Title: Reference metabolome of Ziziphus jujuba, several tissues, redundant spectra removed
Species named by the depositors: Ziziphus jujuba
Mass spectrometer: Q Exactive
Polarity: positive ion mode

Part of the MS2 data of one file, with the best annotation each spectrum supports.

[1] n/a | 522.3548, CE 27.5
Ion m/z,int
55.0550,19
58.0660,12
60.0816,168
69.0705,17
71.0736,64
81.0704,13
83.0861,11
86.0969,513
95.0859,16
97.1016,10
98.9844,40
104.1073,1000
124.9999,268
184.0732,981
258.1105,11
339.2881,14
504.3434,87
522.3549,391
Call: LPC 18:1, C26H52NO7P, [M+H]+; lysophosphatidylcholine by its class-specific fragments.
Assigned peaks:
m/z 60.0816 C3H10N+
m/z 86.0969 C5H12N+
m/z 98.9844 H4O4P+
m/z 104.1073 C5H14NO+
m/z 124.9999 C2H6O4P+
m/z 184.0732 C5H15NO4P+
m/z 522.3549 precursor

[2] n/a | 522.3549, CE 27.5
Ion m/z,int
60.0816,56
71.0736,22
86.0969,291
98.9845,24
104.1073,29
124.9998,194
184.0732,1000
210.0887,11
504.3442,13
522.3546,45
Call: [M+H]+ of LPC 18:1, C26H52NO7P (rule-based lipid annotation).
Assigned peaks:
m/z 60.0816 C3H10N+
m/z 86.0969 C5H12N+
m/z 124.9998 C2H6O4P+
m/z 184.0732 C5H15NO4P+
m/z 522.3546 precursor

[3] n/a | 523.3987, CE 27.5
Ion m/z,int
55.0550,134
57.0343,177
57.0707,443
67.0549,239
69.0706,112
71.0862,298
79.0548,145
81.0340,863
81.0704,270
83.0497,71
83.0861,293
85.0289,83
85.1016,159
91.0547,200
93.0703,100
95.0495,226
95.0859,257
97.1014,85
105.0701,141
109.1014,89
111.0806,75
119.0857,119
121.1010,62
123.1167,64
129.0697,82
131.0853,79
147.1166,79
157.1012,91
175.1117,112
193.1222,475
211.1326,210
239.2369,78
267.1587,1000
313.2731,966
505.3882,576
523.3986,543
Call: Likely formula C31H54O6 ([M+H]+, ion C31H55O6+).
Assigned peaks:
m/z 55.0550 C4H7+
m/z 57.0343 C3H5O+
m/z 57.0707 C4H9+
m/z 67.0549 C5H7+
m/z 69.0706 C5H9+
m/z 71.0862 C5H11+
m/z 79.0548 C6H7+
m/z 81.0340 C5H5O+
m/z 81.0704 C6H9+
m/z 83.0497 C5H7O+
m/z 83.0861 C6H11+
m/z 85.0289 C4H5O2+
m/z 85.1016 C6H13+
m/z 91.0547 C7H7+
m/z 93.0703 C7H9+
m/z 95.0495 C6H7O+
m/z 95.0859 C7H11+
m/z 97.1014 C7H13+
m/z 105.0701 C8H9+
m/z 109.1014 C8H13+
m/z 111.0806 C7H11O+
m/z 119.0857 C9H11+
m/z 121.1010 C9H13+
m/z 123.1167 C9H15+
m/z 129.0697 C10H9+
m/z 131.0853 C10H11+
m/z 147.1166 C11H15+
m/z 157.1012 C12H13+
m/z 175.1117 C12H15O+
m/z 193.1222 C12H17O2+
m/z 211.1326 C12H19O3+
m/z 239.2369 C16H31O+
m/z 267.1587 C15H23O4+
m/z 313.2731 C19H37O3+
m/z 505.3882 C31H53O5+ (loss of H2O)
m/z 523.3986 precursor

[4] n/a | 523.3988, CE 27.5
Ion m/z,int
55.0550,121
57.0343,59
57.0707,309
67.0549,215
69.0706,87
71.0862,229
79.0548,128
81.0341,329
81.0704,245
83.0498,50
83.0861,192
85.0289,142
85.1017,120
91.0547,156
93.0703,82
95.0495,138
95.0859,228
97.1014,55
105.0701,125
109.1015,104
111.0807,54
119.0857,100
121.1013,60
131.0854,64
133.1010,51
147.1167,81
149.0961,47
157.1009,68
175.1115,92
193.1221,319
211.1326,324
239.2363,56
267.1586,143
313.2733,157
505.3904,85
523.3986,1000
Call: Best ion formula, uncertain: C31H55O6+.
Assigned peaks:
m/z 55.0550 C4H7+
m/z 57.0343 C3H5O+
m/z 57.0707 C4H9+
m/z 67.0549 C5H7+
m/z 69.0706 C5H9+
m/z 71.0862 C5H11+
m/z 79.0548 C6H7+
m/z 81.0341 C5H5O+
m/z 81.0704 C6H9+
m/z 83.0498 C5H7O+
m/z 83.0861 C6H11+
m/z 85.0289 C4H5O2+
m/z 85.1017 C6H13+
m/z 91.0547 C7H7+
m/z 93.0703 C7H9+
m/z 95.0495 C6H7O+
m/z 95.0859 C7H11+
m/z 97.1014 C7H13+
m/z 105.0701 C8H9+
m/z 109.1015 C8H13+
m/z 111.0807 C7H11O+
m/z 119.0857 C9H11+
m/z 121.1013 C9H13+
m/z 131.0854 C10H11+
m/z 133.1010 C10H13+
m/z 147.1167 C11H15+
m/z 149.0961 C10H13O+
m/z 157.1009 C12H13+
m/z 175.1115 C12H15O+
m/z 193.1221 C12H17O2+
m/z 211.1326 C12H19O3+
m/z 239.2363 C16H31O+
m/z 267.1586 C15H23O4+
m/z 313.2733 C19H37O3+
m/z 505.3904 C31H53O5+ (loss of H2O)
m/z 523.3986 precursor

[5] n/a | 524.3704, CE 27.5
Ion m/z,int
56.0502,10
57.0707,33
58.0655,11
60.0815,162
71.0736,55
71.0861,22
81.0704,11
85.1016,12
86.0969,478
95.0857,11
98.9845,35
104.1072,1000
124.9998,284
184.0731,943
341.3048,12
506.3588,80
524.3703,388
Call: Lipid: LPC 18:0 (C26H54NO7P, [M+H]+). The spectrum gives chain length, not branching or attachment site.
Assigned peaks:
m/z 60.0815 C3H10N+
m/z 86.0969 C5H12N+
m/z 104.1072 C5H14NO+
m/z 124.9998 C2H6O4P+
m/z 184.0731 C5H15NO4P+
m/z 524.3703 precursor

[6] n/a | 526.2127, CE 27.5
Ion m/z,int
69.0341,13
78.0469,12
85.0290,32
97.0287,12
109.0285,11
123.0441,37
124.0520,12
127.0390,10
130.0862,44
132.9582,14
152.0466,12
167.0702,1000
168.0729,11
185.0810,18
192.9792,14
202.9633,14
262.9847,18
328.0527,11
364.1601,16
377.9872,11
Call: Likely formula C21H32O14 ([M+NH4]+, ion C21H36NO14+).
Assigned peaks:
m/z 167.0702 C9H11O3+

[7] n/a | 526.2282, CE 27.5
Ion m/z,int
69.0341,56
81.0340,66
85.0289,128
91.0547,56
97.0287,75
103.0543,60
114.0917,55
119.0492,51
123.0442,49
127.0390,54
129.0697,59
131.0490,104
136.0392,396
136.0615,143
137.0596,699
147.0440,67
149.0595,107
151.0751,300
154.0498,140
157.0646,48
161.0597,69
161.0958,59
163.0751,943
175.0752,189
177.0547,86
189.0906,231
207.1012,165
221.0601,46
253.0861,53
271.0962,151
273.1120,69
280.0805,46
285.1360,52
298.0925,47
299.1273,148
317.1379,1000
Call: The ion is C25H36NO11+.
Assigned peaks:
m/z 69.0341 C4H5O+
m/z 81.0340 C5H5O+
m/z 85.0289 C4H5O2+
m/z 91.0547 C7H7+
m/z 97.0287 C5H5O2+
m/z 103.0543 C8H7+
m/z 119.0492 C8H7O+
m/z 123.0442 C7H7O2+
m/z 127.0390 C6H7O3+
m/z 129.0697 C10H9+
m/z 131.0490 C9H7O+
m/z 137.0596 C8H9O2+
m/z 147.0440 C9H7O2+
m/z 149.0595 C9H9O2+
m/z 151.0751 C9H11O2+
m/z 154.0498 C7H8NO3+
m/z 157.0646 C11H9O+
m/z 161.0597 C10H9O2+
m/z 161.0958 C11H13O+
m/z 163.0751 C10H11O2+
m/z 175.0752 C11H11O2+
m/z 177.0547 C10H9O3+
m/z 189.0906 C12H13O2+
m/z 207.1012 C12H15O3+
m/z 221.0601 C15H9O2+
m/z 253.0861 C16H13O3+
m/z 271.0962 C16H15O4+
m/z 273.1120 C16H17O4+
m/z 298.0925 C13H16NO7+
m/z 299.1273 C18H19O4+
m/z 317.1379 C18H21O5+

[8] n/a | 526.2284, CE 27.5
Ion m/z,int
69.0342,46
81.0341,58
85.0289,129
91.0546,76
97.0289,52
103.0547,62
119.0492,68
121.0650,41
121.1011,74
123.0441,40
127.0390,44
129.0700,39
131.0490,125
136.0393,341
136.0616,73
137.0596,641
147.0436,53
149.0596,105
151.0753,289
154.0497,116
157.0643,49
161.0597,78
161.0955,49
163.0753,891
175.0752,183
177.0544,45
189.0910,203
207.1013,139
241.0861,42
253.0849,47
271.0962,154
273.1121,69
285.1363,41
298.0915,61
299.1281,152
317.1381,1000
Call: The ion is C25H36NO11+.
Assigned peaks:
m/z 69.0342 C4H5O+
m/z 81.0341 C5H5O+
m/z 85.0289 C4H5O2+
m/z 91.0546 C7H7+
m/z 97.0289 C5H5O2+
m/z 103.0547 C8H7+
m/z 119.0492 C8H7O+
m/z 121.0650 C8H9O+
m/z 121.1011 C9H13+
m/z 123.0441 C7H7O2+
m/z 127.0390 C6H7O3+
m/z 131.0490 C9H7O+
m/z 137.0596 C8H9O2+
m/z 147.0436 C9H7O2+
m/z 149.0596 C9H9O2+
m/z 151.0753 C9H11O2+
m/z 154.0497 C7H8NO3+
m/z 157.0643 C11H9O+
m/z 161.0597 C10H9O2+
m/z 161.0955 C11H13O+
m/z 163.0753 C10H11O2+
m/z 175.0752 C11H11O2+
m/z 177.0544 C10H9O3+
m/z 189.0910 C12H13O2+
m/z 207.1013 C12H15O3+
m/z 241.0861 C15H13O3+
m/z 271.0962 C16H15O4+
m/z 273.1121 C16H17O4+
m/z 299.1281 C18H19O4+
m/z 317.1381 C18H21O5+

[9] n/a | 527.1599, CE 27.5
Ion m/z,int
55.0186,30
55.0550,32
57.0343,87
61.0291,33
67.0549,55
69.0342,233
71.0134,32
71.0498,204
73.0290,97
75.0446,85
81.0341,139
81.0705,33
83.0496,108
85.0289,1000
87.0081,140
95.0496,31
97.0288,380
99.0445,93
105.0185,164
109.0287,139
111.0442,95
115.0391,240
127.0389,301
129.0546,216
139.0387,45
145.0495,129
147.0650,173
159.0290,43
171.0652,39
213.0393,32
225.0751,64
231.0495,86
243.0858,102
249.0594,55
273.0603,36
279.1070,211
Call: Best ion formula, uncertain: C20H31O16+.
Assigned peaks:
m/z 57.0343 C3H5O+
m/z 67.0549 C5H7+
m/z 69.0342 C4H5O+
m/z 71.0498 C4H7O+
m/z 73.0290 C3H5O2+
m/z 75.0446 C3H7O2+
m/z 81.0341 C5H5O+
m/z 83.0496 C5H7O+
m/z 85.0289 C4H5O2+
m/z 87.0081 C3H3O3+
m/z 97.0288 C5H5O2+
m/z 99.0445 C5H7O2+
m/z 105.0185 C3H5O4+
m/z 109.0287 C6H5O2+
m/z 111.0442 C6H7O2+
m/z 115.0391 C5H7O3+
m/z 127.0389 C6H7O3+
m/z 129.0546 C6H9O3+
m/z 139.0387 C7H7O3+
m/z 145.0495 C6H9O4+
m/z 147.0650 C6H11O4+
m/z 159.0290 C6H7O5+
m/z 225.0751 C11H13O5+
m/z 231.0495 C9H11O7+
m/z 243.0858 C11H15O6+
m/z 279.1070 C11H19O8+

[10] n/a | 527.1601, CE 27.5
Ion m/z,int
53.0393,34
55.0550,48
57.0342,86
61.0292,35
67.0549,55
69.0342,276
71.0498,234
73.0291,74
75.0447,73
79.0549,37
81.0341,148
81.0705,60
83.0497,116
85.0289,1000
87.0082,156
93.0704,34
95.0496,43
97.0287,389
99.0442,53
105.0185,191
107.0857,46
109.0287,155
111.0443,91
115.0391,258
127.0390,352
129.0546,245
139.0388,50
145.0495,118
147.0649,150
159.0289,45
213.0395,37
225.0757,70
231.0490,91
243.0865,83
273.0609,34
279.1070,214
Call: Best ion formula, uncertain: C20H31O16+.
Assigned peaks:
m/z 55.0550 C4H7+
m/z 57.0342 C3H5O+
m/z 67.0549 C5H7+
m/z 69.0342 C4H5O+
m/z 71.0498 C4H7O+
m/z 73.0291 C3H5O2+
m/z 75.0447 C3H7O2+
m/z 81.0341 C5H5O+
m/z 81.0705 C6H9+
m/z 83.0497 C5H7O+
m/z 85.0289 C4H5O2+
m/z 87.0082 C3H3O3+
m/z 95.0496 C6H7O+
m/z 97.0287 C5H5O2+
m/z 99.0442 C5H7O2+
m/z 105.0185 C3H5O4+
m/z 107.0857 C8H11+
m/z 109.0287 C6H5O2+
m/z 111.0443 C6H7O2+
m/z 115.0391 C5H7O3+
m/z 127.0390 C6H7O3+
m/z 129.0546 C6H9O3+
m/z 139.0388 C7H7O3+
m/z 145.0495 C6H9O4+
m/z 147.0649 C6H11O4+
m/z 159.0289 C6H7O5+
m/z 225.0757 C11H13O5+
m/z 243.0865 C11H15O6+
m/z 279.1070 C11H19O8+

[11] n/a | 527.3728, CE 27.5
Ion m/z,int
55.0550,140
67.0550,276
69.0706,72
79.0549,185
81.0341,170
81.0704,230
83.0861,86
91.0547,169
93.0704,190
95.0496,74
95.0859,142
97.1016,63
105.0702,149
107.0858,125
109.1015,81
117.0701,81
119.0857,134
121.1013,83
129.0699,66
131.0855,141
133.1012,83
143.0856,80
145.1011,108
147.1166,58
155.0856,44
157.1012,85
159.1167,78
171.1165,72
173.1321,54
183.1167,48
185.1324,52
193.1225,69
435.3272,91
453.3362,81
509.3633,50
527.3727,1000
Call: The ion is C33H51O5+.
Assigned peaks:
m/z 55.0550 C4H7+
m/z 67.0550 C5H7+
m/z 69.0706 C5H9+
m/z 79.0549 C6H7+
m/z 81.0341 C5H5O+
m/z 81.0704 C6H9+
m/z 83.0861 C6H11+
m/z 91.0547 C7H7+
m/z 93.0704 C7H9+
m/z 95.0496 C6H7O+
m/z 95.0859 C7H11+
m/z 97.1016 C7H13+
m/z 105.0702 C8H9+
m/z 107.0858 C8H11+
m/z 109.1015 C8H13+
m/z 117.0701 C9H9+
m/z 119.0857 C9H11+
m/z 121.1013 C9H13+
m/z 129.0699 C10H9+
m/z 131.0855 C10H11+
m/z 133.1012 C10H13+
m/z 143.0856 C11H11+
m/z 145.1011 C11H13+
m/z 147.1166 C11H15+
m/z 155.0856 C12H11+
m/z 157.1012 C12H13+
m/z 159.1167 C12H15+
m/z 171.1165 C13H15+
m/z 173.1321 C13H17+
m/z 183.1167 C14H15+
m/z 185.1324 C14H17+
m/z 193.1225 C12H17O2+
m/z 435.3272 C30H43O2+ (loss of C3H8O3)
m/z 453.3362 C30H45O3+ (loss of C3H6O2)
m/z 509.3633 C33H49O4+ (loss of H2O)
m/z 527.3727 precursor

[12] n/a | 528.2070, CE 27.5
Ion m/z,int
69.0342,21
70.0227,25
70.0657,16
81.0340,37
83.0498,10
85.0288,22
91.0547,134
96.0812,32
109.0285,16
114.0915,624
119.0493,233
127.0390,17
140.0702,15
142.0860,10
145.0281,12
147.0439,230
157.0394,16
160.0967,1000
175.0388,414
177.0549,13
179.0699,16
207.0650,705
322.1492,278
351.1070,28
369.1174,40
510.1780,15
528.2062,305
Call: Best ion formula, uncertain: C24H34NO12+.
Assigned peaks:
m/z 91.0547 C7H7+
m/z 114.0915 C6H12NO+
m/z 119.0493 C8H7O+
m/z 147.0439 C9H7O2+
m/z 160.0967 C7H14NO3+
m/z 175.0388 C10H7O3+
m/z 207.0650 C11H11O4+
m/z 322.1492 C13H24NO8+
m/z 369.1174 C17H21O9+
m/z 528.2062 precursor

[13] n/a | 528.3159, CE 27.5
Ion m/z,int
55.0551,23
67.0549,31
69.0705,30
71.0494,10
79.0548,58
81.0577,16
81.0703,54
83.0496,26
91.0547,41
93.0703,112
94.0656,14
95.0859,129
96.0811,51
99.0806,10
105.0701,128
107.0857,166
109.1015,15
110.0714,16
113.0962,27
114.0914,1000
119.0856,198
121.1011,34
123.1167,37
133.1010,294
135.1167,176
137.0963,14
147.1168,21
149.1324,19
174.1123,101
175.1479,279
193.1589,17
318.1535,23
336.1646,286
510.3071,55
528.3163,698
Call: Best ion formula, uncertain: C27H46NO9+.
Assigned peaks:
m/z 79.0548 C6H7+
m/z 81.0703 C6H9+
m/z 91.0547 C7H7+
m/z 93.0703 C7H9+
m/z 95.0859 C7H11+
m/z 96.0811 C6H10N+
m/z 105.0701 C8H9+
m/z 107.0857 C8H11+
m/z 114.0914 C6H12NO+
m/z 119.0856 C9H11+
m/z 133.1010 C10H13+
m/z 135.1167 C10H15+
m/z 174.1123 C8H16NO3+
m/z 175.1479 C13H19+
m/z 510.3071 C27H44NO8+ (loss of H2O)
m/z 528.3163 precursor

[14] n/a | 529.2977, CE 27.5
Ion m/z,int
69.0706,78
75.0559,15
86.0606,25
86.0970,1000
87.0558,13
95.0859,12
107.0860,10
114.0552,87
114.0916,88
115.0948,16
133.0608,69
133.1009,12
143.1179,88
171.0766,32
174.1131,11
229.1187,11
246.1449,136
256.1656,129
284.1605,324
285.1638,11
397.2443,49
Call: Likely formula C23H40N6O8 ([M+H]+, ion C23H41N6O8+).
Assigned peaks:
m/z 69.0706 C5H9+
m/z 86.0970 C5H12N+
m/z 114.0552 C5H8NO2+
m/z 114.0916 C6H12NO+
m/z 133.0608 C4H9N2O3+
m/z 143.1179 C7H15N2O+
m/z 246.1449 C10H20N3O4+
m/z 256.1656 C12H22N3O3+
m/z 284.1605 C13H22N3O4+
m/z 397.2443 C19H33N4O5+

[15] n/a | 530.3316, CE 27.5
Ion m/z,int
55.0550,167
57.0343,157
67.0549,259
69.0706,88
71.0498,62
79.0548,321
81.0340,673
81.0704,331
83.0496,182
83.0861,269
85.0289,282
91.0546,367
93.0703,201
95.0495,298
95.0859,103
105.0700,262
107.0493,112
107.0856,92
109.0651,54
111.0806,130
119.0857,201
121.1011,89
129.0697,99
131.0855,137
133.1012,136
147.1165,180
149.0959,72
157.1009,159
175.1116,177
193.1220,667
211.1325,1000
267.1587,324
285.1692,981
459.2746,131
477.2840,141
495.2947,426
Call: Likely formula C27H44O9 ([M+NH4]+, ion C27H48NO9+).
Assigned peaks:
m/z 55.0550 C4H7+
m/z 57.0343 C3H5O+
m/z 67.0549 C5H7+
m/z 69.0706 C5H9+
m/z 71.0498 C4H7O+
m/z 79.0548 C6H7+
m/z 81.0340 C5H5O+
m/z 81.0704 C6H9+
m/z 83.0496 C5H7O+
m/z 83.0861 C6H11+
m/z 85.0289 C4H5O2+
m/z 91.0546 C7H7+
m/z 93.0703 C7H9+
m/z 95.0495 C6H7O+
m/z 95.0859 C7H11+
m/z 105.0700 C8H9+
m/z 107.0493 C7H7O+
m/z 107.0856 C8H11+
m/z 109.0651 C7H9O+
m/z 111.0806 C7H11O+
m/z 119.0857 C9H11+
m/z 121.1011 C9H13+
m/z 129.0697 C10H9+
m/z 131.0855 C10H11+
m/z 133.1012 C10H13+
m/z 147.1165 C11H15+
m/z 149.0959 C10H13O+
m/z 157.1009 C12H13+
m/z 175.1116 C12H15O+
m/z 193.1220 C12H17O2+
m/z 211.1325 C12H19O3+
m/z 267.1587 C15H23O4+
m/z 285.1692 C15H25O5+
m/z 459.2746 C27H39O6+ (loss of H9NO3)
m/z 477.2840 C27H41O7+ (loss of 2 H2O + NH3)
m/z 495.2947 C27H43O8+ (loss of H2O + NH3)

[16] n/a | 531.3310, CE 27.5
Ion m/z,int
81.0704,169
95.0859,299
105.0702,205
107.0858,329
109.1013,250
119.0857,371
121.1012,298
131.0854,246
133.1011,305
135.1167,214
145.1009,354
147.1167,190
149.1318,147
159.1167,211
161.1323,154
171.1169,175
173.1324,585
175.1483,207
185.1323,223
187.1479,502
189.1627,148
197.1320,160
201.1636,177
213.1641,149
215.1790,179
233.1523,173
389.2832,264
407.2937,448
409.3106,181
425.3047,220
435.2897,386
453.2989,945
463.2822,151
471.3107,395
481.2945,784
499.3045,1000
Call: The ion is C31H47O7+.
Assigned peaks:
m/z 81.0704 C6H9+
m/z 95.0859 C7H11+
m/z 105.0702 C8H9+
m/z 107.0858 C8H11+
m/z 109.1013 C8H13+
m/z 119.0857 C9H11+
m/z 121.1012 C9H13+
m/z 131.0854 C10H11+
m/z 133.1011 C10H13+
m/z 135.1167 C10H15+
m/z 145.1009 C11H13+
m/z 147.1167 C11H15+
m/z 149.1318 C11H17+
m/z 159.1167 C12H15+
m/z 161.1323 C12H17+
m/z 171.1169 C13H15+
m/z 173.1324 C13H17+
m/z 175.1483 C13H19+
m/z 185.1323 C14H17+
m/z 187.1479 C14H19+
m/z 197.1320 C15H17+
m/z 201.1636 C15H21+
m/z 213.1641 C16H21+
m/z 215.1790 C16H23+
m/z 389.2832 C28H37O+
m/z 407.2937 C28H39O2+
m/z 409.3106 C28H41O2+
m/z 425.3047 C28H41O3+
m/z 435.2897 C29H39O3+ (loss of C2H8O4)
m/z 471.3107 C29H43O5+ (loss of C2H4O2)
m/z 481.2945 C30H41O5+ (loss of CH6O2)
m/z 499.3045 C30H43O6+ (loss of CH4O)

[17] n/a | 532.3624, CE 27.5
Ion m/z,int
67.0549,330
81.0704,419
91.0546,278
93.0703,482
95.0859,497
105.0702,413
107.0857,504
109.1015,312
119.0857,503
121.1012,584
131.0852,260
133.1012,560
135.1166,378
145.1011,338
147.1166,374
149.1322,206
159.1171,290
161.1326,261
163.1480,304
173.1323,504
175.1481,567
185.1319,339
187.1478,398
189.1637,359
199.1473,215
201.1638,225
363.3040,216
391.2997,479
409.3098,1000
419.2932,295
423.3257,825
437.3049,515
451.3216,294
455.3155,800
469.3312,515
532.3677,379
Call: The ion is C31H50NO6+.
Assigned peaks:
m/z 67.0549 C5H7+
m/z 81.0704 C6H9+
m/z 91.0546 C7H7+
m/z 93.0703 C7H9+
m/z 95.0859 C7H11+
m/z 105.0702 C8H9+
m/z 107.0857 C8H11+
m/z 109.1015 C8H13+
m/z 119.0857 C9H11+
m/z 121.1012 C9H13+
m/z 131.0852 C10H11+
m/z 133.1012 C10H13+
m/z 135.1166 C10H15+
m/z 145.1011 C11H13+
m/z 147.1166 C11H15+
m/z 149.1322 C11H17+
m/z 159.1171 C12H15+
m/z 161.1326 C12H17+
m/z 163.1480 C12H19+
m/z 173.1323 C13H17+
m/z 175.1481 C13H19+
m/z 185.1319 C14H17+
m/z 187.1478 C14H19+
m/z 189.1637 C14H21+
m/z 201.1638 C15H21+
m/z 363.3040 C27H39+
m/z 391.2997 C28H39O+
m/z 409.3098 C28H41O2+
m/z 423.3257 C29H43O2+
m/z 437.3049 C29H41O3+ (loss of C2H9NO3)
m/z 451.3216 C30H43O3+ (loss of CH7NO3)
m/z 455.3155 C29H43O4+ (loss of C2H7NO2)
m/z 469.3312 C30H45O4+ (loss of CH5NO2)
m/z 532.3677 precursor

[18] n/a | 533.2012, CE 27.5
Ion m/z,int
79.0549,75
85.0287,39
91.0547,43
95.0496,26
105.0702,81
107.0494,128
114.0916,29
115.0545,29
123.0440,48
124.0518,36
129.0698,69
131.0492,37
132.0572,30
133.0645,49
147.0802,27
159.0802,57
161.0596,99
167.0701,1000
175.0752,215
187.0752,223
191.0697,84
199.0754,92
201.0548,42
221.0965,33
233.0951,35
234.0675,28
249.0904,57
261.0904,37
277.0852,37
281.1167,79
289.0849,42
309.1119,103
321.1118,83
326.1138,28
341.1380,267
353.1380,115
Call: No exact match. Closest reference: Dehydrodiconiferyl alcohol 4-O-beta-D-glucopyranoside, COc1cc(C2Oc3c(OC)cc(C=CCO)cc3C2CO)ccc1OC1OC(CO)C(O)C(O)C1O ([M+H-H2O]+ 503.1912), shifted by +30.0106 (+CH2O). Ion formula C27H33O11+. Treat the relationship as a lead only.
Assigned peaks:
m/z 85.0287 C4H5O2+
m/z 105.0702 C8H9+
m/z 129.0698 C10H9+
m/z 133.0645 C9H9O+
m/z 147.0802 C10H11O+
m/z 159.0802 C11H11O+
m/z 161.0596 C10H9O2+
m/z 167.0701 C9H11O3+
m/z 175.0752 C11H11O2+
m/z 187.0752 C12H11O2+
m/z 191.0697 C11H11O3+
m/z 199.0754 C13H11O2+
m/z 221.0965 C16H13O+
m/z 249.0904 C17H13O2+
m/z 261.0904 C18H13O2+
m/z 281.1167 C18H17O3+
m/z 309.1119 C19H17O4+
m/z 321.1118 C20H17O4+
m/z 341.1380 C20H21O5+
m/z 353.1380 C21H21O5+
